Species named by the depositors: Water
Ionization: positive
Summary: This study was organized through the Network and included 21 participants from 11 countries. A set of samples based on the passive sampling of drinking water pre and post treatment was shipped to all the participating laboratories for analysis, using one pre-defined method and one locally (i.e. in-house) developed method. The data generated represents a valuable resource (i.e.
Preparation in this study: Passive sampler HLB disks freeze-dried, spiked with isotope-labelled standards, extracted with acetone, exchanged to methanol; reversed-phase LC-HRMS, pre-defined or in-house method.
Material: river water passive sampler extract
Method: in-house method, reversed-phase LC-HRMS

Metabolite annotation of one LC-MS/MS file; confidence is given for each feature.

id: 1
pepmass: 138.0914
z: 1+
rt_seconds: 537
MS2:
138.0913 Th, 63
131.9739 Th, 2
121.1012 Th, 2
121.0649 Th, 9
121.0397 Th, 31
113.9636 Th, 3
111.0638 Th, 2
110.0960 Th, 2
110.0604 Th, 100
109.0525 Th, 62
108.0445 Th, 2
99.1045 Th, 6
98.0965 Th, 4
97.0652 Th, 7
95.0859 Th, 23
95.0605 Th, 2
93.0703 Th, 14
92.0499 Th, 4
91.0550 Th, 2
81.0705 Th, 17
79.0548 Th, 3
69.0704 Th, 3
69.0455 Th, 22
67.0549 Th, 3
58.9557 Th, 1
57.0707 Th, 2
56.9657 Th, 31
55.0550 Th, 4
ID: Ion C8H12NO+, likely [M+H]+ of C8H11NO; structure open.
Peaks:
- 81.0705 C6H9+ (C2H3NO lost)
- 93.0703 C7H9+ (CH3NO lost)
- 95.0859 C7H11+ (HNCO lost)
- 97.0652 C6H9O+ (C2H3N lost)
- 109.0525 C6H7NO+•
- 110.0604 C6H8NO+ (C2H4 lost)
- 121.0649 C8H9O+ (NH3 lost)
- 138.0913 C8H12NO+ precursor
Structure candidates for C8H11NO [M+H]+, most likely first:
- 4-(ethylamino)phenol, CCNc1ccc(O)cc1: 15%
- none of these: 85%

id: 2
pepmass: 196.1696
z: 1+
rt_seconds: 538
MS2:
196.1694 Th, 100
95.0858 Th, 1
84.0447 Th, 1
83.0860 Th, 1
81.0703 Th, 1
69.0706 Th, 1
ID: Ion C12H22NO+, likely [M+H]+ of C12H21NO; structure open.
Peaks:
- 69.0706 C5H9+
- 81.0703 C6H9+
- 83.0860 C6H11+
- 84.0447 C4H6NO+
- 95.0858 C7H11+
- 196.1694 C12H22NO+ precursor
Structure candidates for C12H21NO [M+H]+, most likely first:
- 1-azacyclotridec-3-en-2-one, O=C1C=CCCCCCCCCCN1: 8%
- (1,7,7-trimethyl-2-bicyclo[2.2.1]heptanyl) ethanimidate, CC(=N)OC1CC2CCC1(C)C2(C)C: 8%
- CC(=O)NCC1C(C=C(C)C)C1(C)C (in silico): 7%
- none of these: 77%

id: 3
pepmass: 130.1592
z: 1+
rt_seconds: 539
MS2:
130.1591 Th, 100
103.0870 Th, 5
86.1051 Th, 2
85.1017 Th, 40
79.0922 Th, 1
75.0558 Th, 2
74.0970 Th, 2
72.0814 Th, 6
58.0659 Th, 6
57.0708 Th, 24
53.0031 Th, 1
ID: The ion is C8H20N+. Class: Organonitrogen compounds.
Peaks:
- 57.0708 C4H9+ (C4H11N lost)
- 58.0659 C3H8N+ (C5H12 lost)
- 72.0814 C4H10N+ (C4H10 lost)
- 74.0970 C4H12N+ (C4H8 lost)
- 85.1017 C6H13+ (C2H7N lost)
- 130.1591 C8H20N+ precursor

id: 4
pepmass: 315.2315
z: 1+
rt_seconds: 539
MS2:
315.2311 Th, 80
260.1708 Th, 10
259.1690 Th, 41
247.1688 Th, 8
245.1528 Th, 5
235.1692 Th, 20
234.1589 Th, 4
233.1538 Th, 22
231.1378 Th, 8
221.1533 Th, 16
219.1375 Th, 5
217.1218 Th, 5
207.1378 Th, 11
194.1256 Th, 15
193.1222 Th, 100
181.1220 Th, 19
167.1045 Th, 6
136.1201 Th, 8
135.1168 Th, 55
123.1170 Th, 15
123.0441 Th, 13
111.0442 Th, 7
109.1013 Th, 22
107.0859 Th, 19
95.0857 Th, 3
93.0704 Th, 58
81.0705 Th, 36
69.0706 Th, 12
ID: Ion C21H31O2+, likely [M+H]+ of C21H30O2; structure open.
Peaks:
- 69.0706 C5H9+
- 81.0705 C6H9+
- 93.0704 C7H9+
- 107.0859 C8H11+
- 109.1013 C8H13+
- 111.0442 C6H7O2+
- 123.0441 C7H7O2+
- 123.1170 C9H15+
- 135.1168 C10H15+
- 181.1220 C11H17O2+
- 193.1222 C12H17O2+
- 207.1378 C13H19O2+
- 217.1218 C14H17O2+ (C7H14 lost)
- 219.1375 C14H19O2+ (C7H12 lost)
- 221.1533 C14H21O2+ (C7H10 lost)
- 231.1378 C15H19O2+ (C6H12 lost)
- 233.1538 C15H21O2+ (C6H10 lost)
- 235.1692 C15H23O2+ (C6H8 lost)
- 245.1528 C16H21O2+ (C5H10 lost)
- 247.1688 C16H23O2+ (C5H8 lost)
- 259.1690 C17H23O2+ (C4H8 lost)
- 315.2311 C21H31O2+ precursor
Structure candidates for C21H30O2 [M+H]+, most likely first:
- delta9-Tetrahydrocannabinol, CCCCCc1cc(O)c2c(c1)OC(C)(C)C1CCC(C)=CC21: 21%
- Cannabidiol, C=C(C)C1CCC(C)=CC1c1c(O)cc(CCCCC)cc1O: 19%
- Isotetrahydrocannabinol, C=C(C)C1CCC2(C)CC1c1c(O)cc(CCCCC)cc1O2: 4%
- C=C(C)C1CCC=C(C)C1c1c(O)cc(CCCCC)cc1O: 4%
- CC=CC1CCC(C)=CC1c1c(O)cc(CCCCC)cc1O: 4%
- none of these: 48%

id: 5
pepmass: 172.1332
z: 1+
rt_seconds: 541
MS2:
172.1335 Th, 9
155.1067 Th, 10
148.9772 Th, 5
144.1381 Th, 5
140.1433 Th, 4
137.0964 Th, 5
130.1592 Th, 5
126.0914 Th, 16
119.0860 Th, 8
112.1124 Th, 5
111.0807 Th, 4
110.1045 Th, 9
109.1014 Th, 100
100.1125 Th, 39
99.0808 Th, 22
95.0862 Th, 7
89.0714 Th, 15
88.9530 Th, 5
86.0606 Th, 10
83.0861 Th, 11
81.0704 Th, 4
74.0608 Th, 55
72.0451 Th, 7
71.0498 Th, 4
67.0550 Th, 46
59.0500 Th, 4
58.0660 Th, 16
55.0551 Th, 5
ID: The ion is C9H18NO2+.
Peaks:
- 55.0551 C4H7+
- 59.0500 C3H7O+
- 67.0550 C5H7+
- 71.0498 C4H7O+
- 81.0704 C6H9+ (C3H9NO2 lost)
- 83.0861 C6H11+ (C3H7NO2 lost)
- 95.0862 C7H11+ (C2H7NO2 lost)
- 99.0808 C6H11O+ (C3H7NO lost)
- 109.1014 C8H13+ (CH5NO2 lost)
- 111.0807 C7H11O+ (C2H7NO lost)
- 119.0860 C9H11+ (2 H2O + NH3 lost)
- 137.0964 C9H13O+ (H2O + NH3 lost)
- 155.1067 C9H15O2+ (NH3 lost)
- 172.1335 C9H18NO2+ precursor
